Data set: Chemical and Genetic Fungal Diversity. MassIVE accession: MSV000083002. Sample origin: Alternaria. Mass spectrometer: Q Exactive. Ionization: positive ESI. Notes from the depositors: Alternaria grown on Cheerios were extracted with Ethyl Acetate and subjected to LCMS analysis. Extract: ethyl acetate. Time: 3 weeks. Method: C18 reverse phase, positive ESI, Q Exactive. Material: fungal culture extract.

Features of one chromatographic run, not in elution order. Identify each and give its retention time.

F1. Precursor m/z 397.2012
67.0544,0.14 (C5H7+)
69.0336,0.15 (C4H5O+)
81.0700,0.14 (C6H9+)
83.0492,0.13 (C5H7O+)
95.0492,0.22 (C6H7O+)
101.0234,0.30 (C4H5O3+)
107.0856,0.41 (C8H11+)
119.0856,1.00 (C9H11+)
129.0547,0.12 (C6H9O3+)
133.0650,0.56 (C9H9O+)
135.0806,0.91 (C9H11O+)
149.0962,0.11 (C10H13O+)
207.1017,0.47 (C12H15O3+)
263.1280,0.16 (C15H19O4+)
F2. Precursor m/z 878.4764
71.0856,0.49 (C5H11+)
81.0335,0.07 (C5H5O+)
85.0284,0.69 (C4H5O2+)
97.0284,0.09 (C5H5O2+)
99.0804,1.00 (C6H11O+)
109.0284,0.37 (C6H5O2+)
127.0390,0.54 (C6H7O3+)
141.0910,0.08 (C8H13O2+)
169.0495,0.14 (C8H9O4+)
187.0602,0.10 (C8H11O5+)
211.0601,0.14 (C10H11O5+)
243.1227,0.13 (C12H19O5+)
285.1332,0.16 (C14H21O6+)
341.1957,0.08 (C18H29O6+)
F3. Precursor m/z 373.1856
71.0493,0.04 (C4H7O+)
71.0856,0.24 (C5H11+)
81.0334,0.05 (C5H5O+)
85.0648,0.91 (C5H9O+)
97.0284,0.05 (C5H5O2+)
99.0805,0.30 (C6H11O+)
109.0285,0.05 (C6H5O2+)
111.0441,0.04 (C6H7O2+)
113.0597,1.00 (C6H9O2+)
119.0855,0.07 (C9H11+)
127.0390,0.19 (C6H7O3+)
129.0545,0.07 (C6H9O3+)
147.0652,0.08 (C6H11O4+)
243.1225,0.08 (C12H19O5+)
F4. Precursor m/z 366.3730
57.0702,0.30 (C4H9+)
69.0700,0.36 (C5H9+)
71.0856,0.22 (C5H11+)
81.0700,0.24 (C6H9+)
83.0856,0.44 (C6H11+)
95.0856,0.28 (C7H11+)
97.1012,0.41 (C7H13+)
109.1012,0.18 (C8H13+)
111.1169,0.21 (C8H15+)
121.1013,0.16 (C9H13+)
135.1169,0.17 (C10H15+)
331.3360,0.20 (C24H43+ (H2O + NH3 lost))
349.3464,0.35 (C24H45O+ (NH3 lost))
366.3730,1.00 (C24H48NO+ precursor)
F5. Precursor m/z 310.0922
179.0336,0.03 (C9H7O4+)
209.0446,0.03 (C10H9O5+)
219.0289,0.20 (C11H7O5+ (C3H9NO2 lost))
223.0602,0.08 (C11H11O5+ (C3H5NO2 lost))
237.0394,0.25 (C11H9O6+ (C3H7NO lost))
251.0549,0.04 (C12H11O6+ (C2H5NO lost))
260.0557,0.03 (C13H10NO5+ (CH6O2 lost))
278.0659,0.60 (C13H12NO6+ (CH4O lost))
279.0694,0.05
310.0921,1.00 (C14H16NO7+ precursor)
F6. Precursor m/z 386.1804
85.0284,0.08 (C4H5O2+)
103.0390,0.18 (C4H7O3+)
108.0443,0.10 (C6H6NO+)
109.0284,0.14 (C6H5O2+)
126.0550,0.44 (C6H8NO2+)
127.0390,0.09 (C6H7O3+)
150.0550,0.22 (C8H8NO2+)
168.0655,1.00 (C8H10NO3+)
169.0496,0.36 (C8H9O4+)
170.1176,0.15 (C9H16NO2+)
173.1325,0.10 (C13H17+)
210.0761,0.32 (C10H12NO4+)
214.1074,0.31 (C10H16NO4+)
368.2582,0.18
F7. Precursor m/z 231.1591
55.0182,0.17 (C3H3O+)
56.9652,0.09
69.0701,1.00 (C5H9+)
71.0857,0.41 (C5H11+)
73.0649,0.14 (C4H9O+)
81.0701,0.09 (C6H9+)
97.0649,0.88 (C6H9O+)
99.0805,0.35 (C6H11O+)
115.0756,0.39 (C6H11O2+)
117.0910,0.26 (C6H13O2+)
178.1112,0.09
185.1327,0.07
187.1165,0.08
191.0703,0.46
F8. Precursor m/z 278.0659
67.0544,0.08 (C5H7+)
81.0699,0.12
95.0855,0.12
109.1012,0.08
121.1012,0.05
123.1169,0.06
149.0233,0.06 (C8H5O3+)
179.0339,0.13 (C9H7O4+ (C4H5NO2 lost))
209.0445,0.08 (C10H9O5+ (C3H3NO lost))
219.0288,0.35 (C11H7O5+ (C2H5NO lost))
237.0393,0.56 (C11H9O6+ (C2H3N lost))
243.2108,0.06
261.2213,0.10
278.0659,1.00 (C13H12NO6+ precursor)
F9. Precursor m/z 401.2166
71.0856,0.70
81.0335,0.15
99.0804,0.76 (C6H11O+)
103.0390,0.38
109.0284,0.26 (C6H5O2+)
127.0389,1.00 (C6H7O3+)
169.0495,0.32 (C8H9O4+)
187.0602,0.07 (C8H11O5+)
285.1333,0.07 (C14H21O6+)
F10. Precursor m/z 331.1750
69.0336,0.13 (C4H5O+)
71.0492,1.00 (C4H7O+)
71.0856,0.71 (C5H11+)
81.0336,0.19 (C5H5O+)
85.0285,0.24 (C4H5O2+)
97.0285,0.21 (C5H5O2+)
99.0805,0.98 (C6H11O+)
109.0285,0.21 (C6H5O2+)
127.0390,0.48 (C6H7O3+)
155.0703,0.11 (C8H11O3+)
215.0912,0.12 (C10H15O5+)
243.1223,0.07 (C12H19O5+ (C4H8O2 lost))
295.2057,0.09
313.2164,0.09
F11. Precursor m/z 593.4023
71.0856,0.04 (C5H11+)
81.0700,0.05 (C6H9+)
114.0550,0.05
194.1175,0.06
195.0655,0.05 (C10H11O4+)
213.0759,0.25 (C10H13O5+)
277.2166,0.07 (C18H29O2+)
307.2828,0.04
339.3254,0.09 (C22H43O2+)
421.2553,0.06 (C22H38NaO6+)
453.3078,0.04
481.2782,0.07 (C24H42NaO8+)
533.3815,0.09 (C30H54NaO6+ (C2H4O2 lost))
593.4022,1.00 (C32H58NaO8+ precursor)
F12. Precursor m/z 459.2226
71.0856,0.17 (C5H11+)
81.0335,0.08 (C5H5O+)
97.0285,0.06 (C5H5O2+)
97.0649,0.10 (C6H9O+)
99.0805,0.20 (C6H11O+)
109.0285,1.00 (C6H5O2+)
127.0390,0.46 (C6H7O3+)
139.0391,0.05 (C7H7O3+)
169.0496,0.21 (C8H9O4+)

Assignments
F1 (397.2012): Ion formula probably C24H29O5+. tR 7.0 min.
F2 (878.4764): Ion C42H72NO18+, likely [M+NH4]+ of C42H68O18; structure open. Likely class: Saccharolipids. tR 8.0 min.
F3 (373.1856): The ion is C18H29O8+. tR 6.8 min.
F4 (366.3730): The ion is C24H48NO+. Likely class: Fatty Acyls. tR 9.8 min.
F5 (310.0922): Ion C14H16NO7+; neutral C14H15NO7, RDBE 8; structure open. tR 7.2 min.
F6 (386.1804): The ion is C18H28NO8+. tR 8.6 min.
F7 (231.1591): Ion C12H23O4+, likely [M+H]+ of C12H22O4; structure open. tR 7.4 min.
Ranked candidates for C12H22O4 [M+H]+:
- 3-hexanoyloxyhexanoic acid, CCCCCC(=O)OC(CCC)CC(=O)O (0.28)
- 5-hexanoyloxyhexanoic acid, CCCCCC(=O)OC(C)CCCC(=O)O (0.04)
- 6-hexanoyloxyhexanoic acid, CCCCCC(=O)OCCCCCC(=O)O (in silico) (0.03)
- something else (0.65)
F8 (278.0659): Ion formula probably C13H12NO6+. tR 7.2 min.
F9 (401.2166): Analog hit: Acyl-sugar G3:18:0(6,7,5) | CCC(C)CCC(=O)OC1C(CO)OC(OC(=O)CC(C)C)C(O)C1OC(=O)CCC(C)C | [M+H-H2O]+ | delta -56.0626 | -C4H8. That gives C20H33O8+. The link is tentative. tR 8.5 min.
F10 (331.1750): The ion is C16H27O7+. tR 7.2 min.
F11 (593.4023): Ion C32H58NaO8+, likely [M+Na]+ of C32H58O8; structure open. tR 9.6 min.
Ranked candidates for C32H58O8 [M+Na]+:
- tris(2-ethylhexyl) 2-acetyloxypropane-1,2,3-tricarboxylate, CCCCC(CC)COC(=O)CC(CC(=O)OCC(CC)CCCC)(OC(C)=O)C(=O)OCC(CC)CCCC (0.27)
- CC(=O)OC(CC(=O)OCCCCCC(C)C)(CC(=O)OCCCCCC(C)C)C(=O)OCCCCCC(C)C (0.10)
- something else (0.63)
F12 (459.2226): The ion is C22H35O10+. tR 7.8 min.
